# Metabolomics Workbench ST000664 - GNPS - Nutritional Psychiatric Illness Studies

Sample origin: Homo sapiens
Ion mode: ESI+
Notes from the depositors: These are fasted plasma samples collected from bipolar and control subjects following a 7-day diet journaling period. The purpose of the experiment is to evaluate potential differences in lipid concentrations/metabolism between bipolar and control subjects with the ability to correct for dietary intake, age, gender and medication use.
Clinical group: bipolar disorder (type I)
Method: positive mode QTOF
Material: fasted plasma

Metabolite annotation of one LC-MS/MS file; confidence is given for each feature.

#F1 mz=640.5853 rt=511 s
strong (>30%): 339.2897 [C21H39O3+] 341.3049 [C21H41O3+] 605.5485 [C39H73O4+ (loss of H2O + NH3)] 640.5848 [C39H78NO5+ precursor]
medium (5-30%): 623.5571
weak (<5%): 313.2735 367.3198
Interpretation: [M+NH4]+ of DG 18:0_18:1, C39H74O5 (rule-based lipid annotation).

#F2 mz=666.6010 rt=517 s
strong (>30%): 631.5620 666.6096 [C41H80NO5+ precursor]
medium (5-30%): 339.2891 [C21H39O3+] 367.3192 [C23H43O3+] 369.3423 648.6252 649.5641
weak (<5%): 264.2709 337.2726 341.3016 365.3008 630.6085 648.6517
Interpretation: Fragments are those of a diacylglycerol. Mass fits DG 18:1_20:1, C41H76O5, as [M+NH4]+.

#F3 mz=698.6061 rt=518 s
strong (>30%): 369.3504 [C27H45+] 698.6050 [C45H80NO4+ precursor]
medium (5-30%): 295.2281 [C18H31O3+] 663.5678
weak (<5%): 135.1177 147.1168 161.1335 175.1475 259.2420 277.2200
Interpretation: Likely formula C45H76O4 ([M+NH4]+, ion C45H80NO4+). Likely class: Steroids and steroid derivatives.

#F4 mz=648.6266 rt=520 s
strong (>30%): 262.2536 [C18H32N+] 630.6165 [C42H80NO2+ (loss of H2O)] 648.6255 [C42H82NO3+ precursor]
medium (5-30%): 280.2639 [C18H34NO+] 612.6035
weak (<5%): 250.2528 264.2690 600.6105
Interpretation: Likely formula C42H81NO3 ([M+H]+, ion C42H82NO3+). Likely class: Sphingolipids.

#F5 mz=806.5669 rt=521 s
strong (>30%): 806.5599
medium (5-30%): 184.0727 [C5H15NO4P+] 746.5949
weak (<5%): 432.3407 432.3652 [C31H46N+] 507.3974 [C31H56O3P+] 507.4330 521.4487 533.4106 [C33H58O3P+] 577.5109 589.4886 612.6306 623.4916 623.5165 721.4670 725.3526 743.4755 744.5549 747.4780 747.5161 789.6560 789.6782
Interpretation: Level 3: PC 38:6 | C46H80NO8P | [M+H]+.

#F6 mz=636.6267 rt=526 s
strong (>30%): 264.2694 [C18H34N+] 618.6165 [C41H80NO2+ (loss of H2O)]
medium (5-30%): 250.2531 [C17H32N+] 252.2692 [C17H34N+] 282.2798 [C18H36NO+] 600.6078 [C41H78NO+ (loss of 2 H2O)] 636.6271 [C41H82NO3+ precursor]
weak (<5%): 588.6042
Interpretation: Fragments are those of a ceramide. Mass fits Cer 18:1;O2/23:0, C41H81NO3, as [M+H]+.

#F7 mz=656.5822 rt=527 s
strong (>30%): 383.3160 [C23H43O4+] 439.3757 656.5765 [C39H78NO6+ precursor]
medium (5-30%): 411.3479 [C25H47O4+] 467.4068 495.4429 [C31H59O4+] 523.4708 [C33H63O4+]
weak (<5%): 183.1763 309.0504 355.2917 551.4942 591.3662 621.4205
Interpretation: Level 3: TG 36:0 | C39H74O6 | [M+NH4]+.

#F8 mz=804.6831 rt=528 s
strong (>30%): 804.6771 [C46H95NO7P+ precursor]
medium (5-30%): 184.0725 [C5H15NO4P+] 745.4668
weak (<5%): 100.1151 369.3467 621.4691 621.4948 658.6268 [C40H85NO3P+] 744.4130 744.4666 744.5760 769.6461 [C46H90O6P+ (loss of H2O + NH3)] 784.6773 786.7445 786.7720 802.1208
Interpretation: ether phosphatidylcholine; PC O-38:0; C46H94NO7P; [M+H]+.

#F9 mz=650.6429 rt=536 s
strong (>30%): 264.2682 [C18H34N+] 632.6305
medium (5-30%): 252.2675 [C17H34N+] 282.2781 [C18H36NO+] 602.6218 [C41H80NO+ (loss of CH4O2)] 614.6212 [C42H80NO+ (loss of 2 H2O)] 650.6418 [C42H84NO3+ precursor]
weak (<5%): 368.3858
Interpretation: Lipid: Cer 18:1;O2/24:0 (C42H83NO3, [M+H]+).

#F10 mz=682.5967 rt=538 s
strong (>30%): 383.3146 [C23H43O4+] 409.3246 577.5165 [C37H69O4+] 682.6013 [C41H80NO6+ precursor]
medium (5-30%): 385.3463 523.4685 549.4852 [C35H65O4+] 664.6557 665.4584
weak (<5%): 239.2348 282.2798 [C18H36NO+] 367.3288 367.3492 411.3571 437.3599 495.4309 553.3264 577.5583 [C38H73O3+] 608.3918 664.6046 664.6191 665.5805
Interpretation: Level 3: TG 38:1 | C41H76O6 | [M+NH4]+.

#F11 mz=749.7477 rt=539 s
strong (>30%): 632.6311 [C42H82NO2+]
medium (5-30%): 264.2681 [C18H34N+] 614.6226 650.6411 749.7420 [C48H97N2O3+ precursor]
weak (<5%): 282.2793 433.3556 602.6281
Interpretation: Lipid Cer 48:2;O2 (C48H93NO3, [M+NH4]+); chains and positions are not fixed.

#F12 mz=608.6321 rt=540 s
strong (>30%): 608.6315 [C40H82NO2+ precursor]
medium (5-30%): 268.2986 [C18H38N+] 340.3521 590.6212 [C40H80NO+ (loss of H2O)]
weak (<5%): 286.3111 [C18H40NO+] 591.5680
Interpretation: Likely formula C40H81NO2 ([M+H]+, ion C40H82NO2+). Likely class: Fatty Acyls.
Ranked candidates for C40H81NO2 [M+H]+: N-[(2S,3R)-3-hydroxyoctadecan-2-yl]docosanamide, CCCCCCCCCCCCCCCCCCCCCC(=O)NC(C)C(O)CCCCCCCCCCCCCCC 0.30; CCCCCCCCCCCCCCCCCCCCCC(=O)NC(CO)CCCCCCCCCCCCCCCC (in silico) 0.05; none of these 0.65
